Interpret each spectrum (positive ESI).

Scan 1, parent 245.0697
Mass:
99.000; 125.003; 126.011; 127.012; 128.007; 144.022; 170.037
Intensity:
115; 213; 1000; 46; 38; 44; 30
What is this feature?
Ion C8H13N4O3S+, likely [M+H]+ of C8H12N4O3S; structure open. Retention time: 15 s.
Assigned peaks: 144.022 C4H6N3OS+ | 126.011 C4H4N3S+ | 125.003 C4H3N3S+• | 99.000 C3H3N2S+
Ranked candidates for C8H12N4O3S [M+H]+: CON=C(C(=O)NCCO)c1csc(N)n1 (0.27) | none of these (0.73)

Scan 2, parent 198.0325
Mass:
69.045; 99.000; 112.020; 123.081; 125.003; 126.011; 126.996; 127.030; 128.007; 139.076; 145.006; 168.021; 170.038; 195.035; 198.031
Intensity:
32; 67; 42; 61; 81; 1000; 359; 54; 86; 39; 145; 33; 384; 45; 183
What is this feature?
Tentative composition C7H8N3O2S+. Retention time: 24 s.
Assigned peaks: 198.031 C7H8N3O2S+ (precursor) | 170.038 C6H8N3OS+ | 145.006 C4H5N2O2S+ | 126.996 C4H3N2OS+ | 126.011 C4H4N3S+ | 112.020 C5H6NS+ | 99.000 C3H3N2S+
Ranked candidates for C7H9N3O3S [M+H-H2O]+: 2-[(2-amino-1,3-thiazole-4-carbonyl)amino]propanoic acid, CC(NC(=O)c1csc(N)n1)C(=O)O (0.27) | none of these (0.73)

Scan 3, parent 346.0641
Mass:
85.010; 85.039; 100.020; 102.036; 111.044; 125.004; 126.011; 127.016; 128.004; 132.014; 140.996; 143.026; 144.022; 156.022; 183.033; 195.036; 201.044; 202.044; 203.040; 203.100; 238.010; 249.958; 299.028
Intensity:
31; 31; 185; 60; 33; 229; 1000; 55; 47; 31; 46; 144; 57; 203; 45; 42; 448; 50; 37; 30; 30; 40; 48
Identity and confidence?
The ion is C11H16N5O4S2+. Class: Carboxylic acids and derivatives. Retention time: 29 s.
Assigned peaks: 202.044 C7H12N3S2+ | 195.036 C4H11N4OS2+ | 183.033 C6H7N4OS+ | 156.022 C5H6N3OS+ | 144.022 C4H6N3OS+ | 143.026 C5H7N2OS+ | 126.011 C4H4N3S+ | 102.036 C4H8NS+ | 100.020 C4H6NS+

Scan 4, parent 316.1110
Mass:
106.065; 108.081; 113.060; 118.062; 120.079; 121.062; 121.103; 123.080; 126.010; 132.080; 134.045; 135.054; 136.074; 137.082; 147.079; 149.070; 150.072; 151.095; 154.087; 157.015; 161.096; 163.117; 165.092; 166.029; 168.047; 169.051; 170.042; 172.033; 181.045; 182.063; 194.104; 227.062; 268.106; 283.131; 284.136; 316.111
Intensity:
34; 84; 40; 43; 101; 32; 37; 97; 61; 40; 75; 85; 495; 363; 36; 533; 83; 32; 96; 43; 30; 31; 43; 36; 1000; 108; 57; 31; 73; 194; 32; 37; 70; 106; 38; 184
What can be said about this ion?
Formula C16H17N3O2S, ion [M+H]+. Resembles Omeprazole 4-desmethylthioether ([nH]1cc(C)c(=O)c(C)c1CSc1nc2cc(OC)ccc2[nH]1) but not peak for peak; possibly an isomer. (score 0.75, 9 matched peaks). Retention time: 221 s.
Assigned peaks: 316.111 C16H18N3O2S+ (precursor) | 268.106 C15H14N3O2+ | 168.047 C8H10NOS+ | 149.070 C8H9N2O+ | 137.082 C8H11NO+• | 136.074 C8H10NO+

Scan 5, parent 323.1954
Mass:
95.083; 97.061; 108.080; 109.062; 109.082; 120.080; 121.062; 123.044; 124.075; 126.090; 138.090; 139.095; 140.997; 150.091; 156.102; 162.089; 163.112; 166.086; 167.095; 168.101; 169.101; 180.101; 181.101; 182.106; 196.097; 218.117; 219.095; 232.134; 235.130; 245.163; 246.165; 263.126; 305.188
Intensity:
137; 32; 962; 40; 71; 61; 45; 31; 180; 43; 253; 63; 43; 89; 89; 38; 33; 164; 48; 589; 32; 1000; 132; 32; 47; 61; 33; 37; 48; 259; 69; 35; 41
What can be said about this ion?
Tentative composition C17H27N2O4+. Retention time: 254 s.
Assigned peaks: 245.163 C15H21N2O+ | 235.130 C14H19O3+ | 218.117 C13H16NO2+ | 180.101 C10H14NO2+ | 168.101 C9H14NO2+ | 166.086 C9H12NO2+ | 150.091 C9H12NO+ | 138.090 C8H12NO+ | 126.090 C7H12NO+ | 124.075 C7H10NO+ | 120.080 C8H10N+ | 108.080 C7H10N+

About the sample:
Organism listed for the study: Homo sapiens
Mass spectrometer: maXis
Sample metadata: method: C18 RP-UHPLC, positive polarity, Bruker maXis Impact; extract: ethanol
Project: CIAO C18-LC-MS/MS Positive Polarity
Keywords: fecal, plasma, food
